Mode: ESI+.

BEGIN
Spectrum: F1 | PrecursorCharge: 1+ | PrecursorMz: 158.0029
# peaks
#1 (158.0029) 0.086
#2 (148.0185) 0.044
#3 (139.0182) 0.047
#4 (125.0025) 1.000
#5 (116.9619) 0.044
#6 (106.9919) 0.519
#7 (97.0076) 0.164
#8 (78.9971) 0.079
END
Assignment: No annotation. Retention 0.6 min.

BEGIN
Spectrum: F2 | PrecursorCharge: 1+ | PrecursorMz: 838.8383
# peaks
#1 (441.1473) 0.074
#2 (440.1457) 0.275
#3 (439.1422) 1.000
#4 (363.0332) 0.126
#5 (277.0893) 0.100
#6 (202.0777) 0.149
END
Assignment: No confident match or formula. Retention 0.7 min.

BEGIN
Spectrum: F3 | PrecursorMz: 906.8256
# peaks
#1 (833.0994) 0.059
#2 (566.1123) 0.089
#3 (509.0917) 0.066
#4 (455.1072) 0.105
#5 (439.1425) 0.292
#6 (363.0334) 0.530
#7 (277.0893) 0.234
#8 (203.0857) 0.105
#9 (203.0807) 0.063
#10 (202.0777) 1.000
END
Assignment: No annotation. Retention 0.7 min.

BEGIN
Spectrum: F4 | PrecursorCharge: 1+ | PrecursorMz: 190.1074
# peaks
#1 (190.1075) 1.000 <precursor>
#2 (144.1019) 0.123 <C7H14NO2+ loss of CH2O2>
#3 (127.0947) 0.155
#4 (116.0706) 0.084 <C5H10NO2+ loss of C3H6O2>
#5 (110.0362) 0.389 <C6H6O2+•>
#6 (109.0284) 0.169 <C6H5O2+ loss of C2H11NO2>
#7 (99.0440) 0.083 <C5H7O2+ loss of C3H9NO2>
#8 (81.0335) 0.076 <C5H5O+ loss of C3H11NO3>
#9 (59.0729) 0.092
#10 (58.0652) 0.116 <C3H8N+ loss of C5H8O4>
END
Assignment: The ion is C8H16NO4+. (p = 0.96). Retention 0.8 min.

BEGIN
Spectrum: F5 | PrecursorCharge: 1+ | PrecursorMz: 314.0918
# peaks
#1 (314.0927) 0.107 <precursor>
#2 (296.0814) 0.055
#3 (202.0777) 0.104
#4 (164.0567) 0.060 <C6H6N5O+ loss of C5H10O3S>
#5 (136.0617) 1.000 <C5H6N5+ loss of C6H10O4S>
#6 (97.0284) 0.503 <C5H5O2+>
END
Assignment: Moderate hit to 5'-Deoxy-5'-(methylsulfinyl)adenosine, C1(O)C(O)C(CS(C)=O)OC1n1cnc2c(N)ncnc21; C11H15N5O4S as [M+H]+. The formula is firmer than the structure. Belongs to 5'-deoxyribonucleosides. Retention 0.8 min.

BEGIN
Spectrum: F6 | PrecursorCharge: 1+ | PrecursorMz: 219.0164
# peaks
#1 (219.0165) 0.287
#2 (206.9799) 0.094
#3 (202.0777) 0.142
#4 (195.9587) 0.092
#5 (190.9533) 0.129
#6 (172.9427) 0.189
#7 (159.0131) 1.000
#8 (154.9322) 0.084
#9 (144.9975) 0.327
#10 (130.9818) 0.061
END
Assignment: Unknown. Retention 0.9 min.

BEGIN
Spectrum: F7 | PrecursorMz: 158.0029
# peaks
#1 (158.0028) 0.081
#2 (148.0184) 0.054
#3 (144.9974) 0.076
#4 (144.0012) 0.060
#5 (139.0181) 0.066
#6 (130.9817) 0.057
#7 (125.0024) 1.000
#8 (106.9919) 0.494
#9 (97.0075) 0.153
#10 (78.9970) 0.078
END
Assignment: Not annotated. Retention 0.9 min.

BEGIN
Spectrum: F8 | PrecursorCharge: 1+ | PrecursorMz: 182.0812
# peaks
#1 (182.0811) 0.120 <precursor>
#2 (165.0546) 0.549 <C9H9O3+ loss of NH3>
#3 (159.0131) 0.264
#4 (158.9768) 0.051
#5 (147.0440) 0.161 <C9H7O2+ loss of H2O + NH3>
#6 (136.0756) 1.000 <C8H10NO+ loss of CH2O2>
#7 (130.9818) 0.082
#8 (123.0440) 0.341 <C7H7O2+ loss of C2H5NO>
#9 (119.0491) 0.164 <C8H7O+ loss of CH5NO2>
END
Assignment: Putatively Tyrosine (C9H11NO3, [M+H]+): NC(Cc1ccc(O)cc1)C(=O)O. Compound class: Organic acids and derivatives > Carboxylic acids and derivatives. Retention 1.1 min.

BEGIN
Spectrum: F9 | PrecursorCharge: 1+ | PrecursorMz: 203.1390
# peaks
#1 (203.1387) 0.291 <precursor>
#2 (144.1018) 0.041 <C7H14NO2+ loss of C2H5NO>
#3 (143.1178) 0.068 <C7H15N2O+ loss of C2H4O2>
#4 (126.0913) 1.000 <C7H12NO+ loss of C2H7NO2>
#5 (84.0807) 0.425 <C5H10N+ loss of C4H9NO3>
END
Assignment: The ion is C9H19N2O3+. (p = 1.00). Retention 1.1 min.

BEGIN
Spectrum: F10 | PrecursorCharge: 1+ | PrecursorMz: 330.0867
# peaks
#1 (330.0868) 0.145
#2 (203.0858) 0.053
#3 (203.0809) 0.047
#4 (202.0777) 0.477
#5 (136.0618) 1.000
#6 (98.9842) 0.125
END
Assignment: No annotation. Retention 1.2 min.

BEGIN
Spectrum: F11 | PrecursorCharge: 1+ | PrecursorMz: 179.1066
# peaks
#1 (179.1066) 1.000 <precursor>
#2 (174.9849) 0.176
#3 (161.0960) 0.284 <C11H13O+ loss of H2O>
#4 (137.0960) 0.615
#5 (133.1011) 0.257 <C10H13+ loss of CH2O2>
#6 (121.1011) 0.157
#7 (119.0854) 0.193 <C9H11+ loss of C2H4O2>
#8 (105.0698) 0.139 <C8H9+ loss of C3H6O2>
#9 (95.0855) 0.151 <C7H11+ loss of C4H4O2>
#10 (43.0178) 0.161 <C2H3O+ loss of C9H12O>
END
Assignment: The ion is C11H15O2+. Class: Organooxygen compounds. (p = 1.00). Retention 1.2 min.

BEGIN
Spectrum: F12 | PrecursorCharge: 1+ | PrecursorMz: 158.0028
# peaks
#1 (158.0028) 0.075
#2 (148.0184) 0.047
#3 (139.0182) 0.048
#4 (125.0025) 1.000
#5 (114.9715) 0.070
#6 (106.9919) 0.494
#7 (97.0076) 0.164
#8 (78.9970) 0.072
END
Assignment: Unknown. Retention 1.4 min.

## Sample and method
Source given for the study: environmental samples
Method: laboratory 19
Extract: PPL solid-phase extraction
Material: algae extract
Project: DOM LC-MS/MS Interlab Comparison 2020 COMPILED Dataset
